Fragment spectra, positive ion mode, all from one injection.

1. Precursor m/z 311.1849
**> 40 %** 111.0444 [C6H7O2+], 115.0757 [C6H11O2+ loss of C11H16O3], 129.0548 [C6H9O3+ loss of C11H18O2], 137.0961 [C9H13O+ loss of C8H14O4], 161.0809 [C7H13O4+ loss of C10H14O], 229.1223 [C15H17O2+ loss of C2H10O3], 233.1538 [C15H21O2+ loss of C2H6O3], 237.1272, 261.1487 [C16H21O3+ loss of CH6O2], 311.1843 [C17H27O5+ (precursor)]
**10–40 %** 57.0707 [C4H9+], 81.0704 [C6H9+], 83.0496 [C5H7O+], 93.0702 [C7H9+], 95.0861 [C7H11+], 97.0652 [C6H9O+], 109.1015 [C8H13+], 121.1014 [C9H13+ loss of C8H14O5], 123.1169 [C9H15+ loss of C8H12O5], 135.0804 [C9H11O+ loss of C8H16O4], 135.1167 [C10H15+ loss of C7H12O5], 143.0703 [C7H11O3+ loss of C10H16O2], 159.1167 [C12H15+ loss of C5H12O5], 187.1119, 201.1270 [C14H17O+ loss of C3H10O4], 209.1175 [C12H17O3+ loss of C5H10O2], 219.1378 [C14H19O2+ loss of C3H8O3], 237.1119 [C13H17O4+ loss of C4H10O], 247.1326 [C15H19O3+ loss of C2H8O2], 251.1431, 251.1637 [C15H23O3+ loss of C2H4O2], 265.1795 [C16H25O3+ loss of CH2O2], 279.1595 [C16H23O4+ loss of CH4O], 293.1535, 293.1741, 293.2104
What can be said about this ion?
The ion is C17H27O5+. (p = 1.00). Retention time: 549 s.

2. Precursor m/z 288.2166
**> 40 %** 221.1534 [C14H21O2+ loss of CH9NO2], 239.1640 [C14H23O3+ loss of CH7NO], 257.1746 [C14H25O4+ loss of CH5N]
**10–40 %** 175.1480 [C13H19+ loss of C2H11NO4], 193.1587 [C13H21O+ loss of C2H9NO3], 203.1430 [C14H19O+ loss of CH11NO3], 271.1902 [C15H27O4+ loss of NH3]
**≤ 10 %** 88.0762, 95.0861, 106.0865, 119.0857, 123.0806, 185.1325 [C14H17+ loss of CH13NO4], 211.1694, 253.1798 [C15H25O3+ loss of H2O + NH3]
What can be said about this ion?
The ion is C15H30NO4+. (p = 1.00). Retention time: 550 s.

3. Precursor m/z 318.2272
**> 40 %** 173.1325 [C13H17+ loss of C3H15NO5], 191.1430 [C13H19O+ loss of C3H13NO4], 223.1691 [C14H23O2+ loss of C2H9NO3], 269.1747 [C15H25O4+ loss of CH7NO]
**10–40 %** 95.0860 [C7H11+], 175.1481 [C13H19+ loss of C3H13NO5], 193.1587 [C13H21O+ loss of C3H11NO4], 237.1483 [C14H21O3+ loss of C2H11NO2], 301.2007 [C16H29O5+ loss of NH3]
**≤ 10 %** 67.0550 [C5H7+], 81.0704 [C6H9+], 107.0858 [C8H11+], 109.1016 [C8H13+], 111.0442 [C6H7O2+], 129.0911, 131.0859 [C10H11+ loss of C6H21NO5], 147.1169 [C11H15+ loss of C5H17NO5], 149.1326 [C11H17+ loss of C5H15NO5], 153.0910 [C9H13O2+ loss of C7H19NO3], 163.1481, 201.1275 [C14H17O+ loss of C2H15NO4], 209.1535 [C13H21O2+ loss of C3H11NO3], 219.1382 [C14H19O2+ loss of C2H13NO3], 225.1847 [C14H25O2+ loss of C2H7NO3], 251.1642 [C15H23O3+ loss of CH9NO2], 255.1587 [C14H23O4+ loss of C2H9NO]
What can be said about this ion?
The ion is C16H32NO5+. (p = 1.00). Retention time: 550 s.

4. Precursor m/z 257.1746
**> 40 %** 221.1535 [C14H21O2+ loss of 2 H2O], 239.1640 [C14H23O3+ loss of H2O]
**10–40 %** 175.1481 [C13H19+ loss of CH6O4], 193.1587 [C13H21O+ loss of CH2O2 + H2O], 203.1431 [C14H19O+ loss of 3 H2O], 207.1380 [C13H19O2+ loss of CH6O2], 257.1744 [C14H25O4+ (precursor)]
**≤ 10 %** 69.0706, 81.0705 [C6H9+ loss of C8H16O4], 83.0862, 95.0860 [C7H11+ loss of C7H14O4], 97.1016, 105.0702 [C8H9+ loss of C6H16O4], 107.0858, 109.1015 [C8H13+ loss of C6H12O4], 119.0857 [C9H11+ loss of C5H14O4], 123.0806 [C8H11O+ loss of C6H14O3], 133.1011 [C10H13+ loss of C4H12O4], 135.1170, 137.0959 [C9H13O+ loss of C5H12O3], 147.1167 [C11H15+ loss of C3H10O4], 151.1478, 161.1324 [C12H17+ loss of C2H8O4], 179.1428 [C12H19O+ loss of C2H6O3], 183.1166, 185.1326 [C14H17+ loss of H8O4], 197.1323, 211.1690 [C13H23O2+ loss of CH2O2], 225.1483 [C13H21O3+ loss of CH4O], 243.1592 [C13H23O4+ loss of CH2]
Best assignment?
The ion is C14H25O4+. Likely class: Fatty Acyls. (p = 1.00). Retention time: 551 s.

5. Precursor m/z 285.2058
**> 40 %** 225.1847 [C14H25O2+ loss of C2H4O2], 253.1797 [C15H25O3+ loss of CH4O]
**10–40 %** 69.0706 [C5H9+], 81.0705 [C6H9+], 95.0860 [C7H11+ loss of C9H18O4], 107.0859 [C8H11+ loss of C8H18O4], 109.1015 [C8H13+ loss of C8H16O4], 119.0857 [C9H11+ loss of C7H18O4], 121.1014 [C9H13+ loss of C7H16O4], 133.1012 [C10H13+ loss of C6H16O4], 135.1167 [C10H15+ loss of C6H14O4], 147.1168 [C11H15+ loss of C5H14O4], 189.1635 [C14H21+ loss of C2H8O4], 225.1277, 235.1693 [C15H23O2+ loss of CH6O2], 267.1377, 285.2040 [C16H29O4+ (precursor)]
**≤ 10 %** 83.0860 [C6H11+], 85.0653 [C5H9O+], 93.0703 [C7H9+ loss of C9H20O4], 97.1016 [C7H13+ loss of C9H16O4], 105.0701 [C8H9+ loss of C8H20O4], 111.0806 [C7H11O+ loss of C9H18O3], 125.0962 [C8H13O+ loss of C8H16O3], 161.1323, 175.1479 [C13H19+ loss of C3H10O4], 183.1168 [C14H15+ loss of C2H14O4], 207.1745 [C14H23O+ loss of C2H6O3], 211.1115, 217.1586 [C15H21O+ loss of CH8O3], 225.0908, 225.1633, 239.1427, 243.1377, 249.1850 [C16H25O2+ loss of 2 H2O], 267.1955 [C16H27O3+ loss of H2O]
What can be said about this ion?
C16H29O4+; most likely C16H28O4 as [M+H]+. No structure assigned. (p = 0.91). Retention time: 552 s.

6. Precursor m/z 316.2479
**> 40 %** 95.0861 [C7H11+], 125.0963 [C8H13O+ loss of C9H21NO3], 189.1121 [C9H17O4+ loss of C8H17N], 203.1795 [C15H23+ loss of C2H11NO4], 249.1853 [C16H25O2+ loss of CH9NO2], 267.1955 [C16H27O3+ loss of CH7NO]
**10–40 %** 67.0550 [C5H7+], 74.0608, 81.0705 [C6H9+], 83.0862 [C6H11+], 97.1017 [C7H13+], 107.0858 [C8H11+], 109.1015 [C8H13+], 121.1014 [C9H13+ loss of C8H21NO4], 123.0809 [C8H11O+ loss of C9H23NO3], 123.1171 [C9H15+ loss of C8H19NO4], 135.1169 [C10H15+ loss of C7H19NO4], 147.1170 [C11H15+ loss of C6H19NO4], 159.1018 [C8H15O3+ loss of C9H19NO], 171.1017 [C9H15O3+ loss of C8H19NO], 189.1640 [C14H21+ loss of C3H13NO4], 203.1280 [C10H19O4+ loss of C7H15N], 207.1746 [C14H23O+ loss of C3H11NO3], 219.7662, 219.7797, 221.1901 [C15H25O+ loss of C2H9NO3], 231.1737, 267.1595, 275.1617, 281.2114 [C17H29O3+ loss of H2O + NH3], 284.1932, 298.1870, 299.2212
**≤ 10 %** 93.0705 [C7H9+], 238.1888, 256.1417
Best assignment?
The ion is C17H34NO4+. (p = 1.00). Retention time: 552 s.

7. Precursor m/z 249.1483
**> 40 %** 231.1379 [C15H19O2+ loss of H2O], 249.1485 [C15H21O3+ (precursor)]
**10–40 %** 121.1014 [C9H13+ loss of C6H8O3], 133.1014 [C10H13+ loss of C5H8O3], 179.0703 [C10H11O3+ loss of C5H10], 189.0910 [C12H13O2+ loss of C3H8O], 189.1273 [C13H17O+ loss of C2H4O2], 217.1224 [C14H17O2+ loss of CH4O]
**≤ 10 %** 81.0705 [C6H9+ loss of C9H12O3], 93.0702 [C7H9+ loss of C8H12O3], 95.0860 [C7H11+ loss of C8H10O3], 107.0859 [C8H11+ loss of C7H10O3], 111.0442 [C6H7O2+ loss of C9H14O], 119.0856 [C9H11+ loss of C6H10O3], 123.0806 [C8H11O+ loss of C7H10O2], 135.1170 [C10H15+ loss of C5H6O3], 143.0857 [C11H11+ loss of C4H10O3], 147.0805 [C10H11O+ loss of C5H10O2], 147.1167 [C11H15+ loss of C4H6O3], 161.0959 [C11H13O+ loss of C4H8O2], 161.1323 [C12H17+ loss of C3H4O3], 165.0546 [C9H9O3+ loss of C6H12], 171.1166 [C13H15+ loss of C2H6O3], 175.0752 [C11H11O2+ loss of C4H10O], 175.1116 [C12H15O+ loss of C3H6O2], 175.1479 [C13H19+ loss of C2H2O3], 189.1638, 193.0858 [C11H13O3+ loss of C4H8], 203.1065 [C13H15O2+ loss of C2H6O], 203.1429 [C14H19O+ loss of CH2O2], 203.1793, 207.1379 [C13H19O2+ loss of C2H2O], 213.1274 [C15H17O+ loss of 2 H2O], 220.9512, 221.1539 [C14H21O2+ loss of CO], 231.1737
Best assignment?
The ion is C15H21O3+. (p = 1.00). Retention time: 552 s.

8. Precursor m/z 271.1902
**> 40 %** 221.1535 [C14H21O2+ loss of CH6O2]
**10–40 %** 175.1481 [C13H19+ loss of C2H8O4], 193.1587 [C13H21O+ loss of C2H6O3], 203.1431 [C14H19O+ loss of CH8O3], 239.1641 [C14H23O3+ loss of CH4O], 253.1797 [C15H25O3+ loss of H2O], 257.1747 [C14H25O4+ loss of CH2]
**≤ 10 %** 81.0704, 95.0860 [C7H11+ loss of C8H16O4], 109.1015 [C8H13+ loss of C7H14O4], 119.0857 [C9H11+ loss of C6H16O4], 123.0806 [C8H11O+ loss of C7H16O3], 133.1013 [C10H13+ loss of C5H14O4], 137.0962 [C9H13O+ loss of C6H14O3], 147.1167, 161.1325, 165.0910, 185.1325 [C14H17+ loss of CH10O4], 225.1848 [C14H25O2+ loss of CH2O2], 235.1694, 271.1900 [C15H27O4+ (precursor)]
Annotation?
The ion is C15H27O4+. (p = 1.00). Retention time: 553 s.

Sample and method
Source given for the study: environmental samples
Material: algae extract 5% in marine DOM
Extract: PPL solid-phase extraction
Method: laboratory 8
Dataset: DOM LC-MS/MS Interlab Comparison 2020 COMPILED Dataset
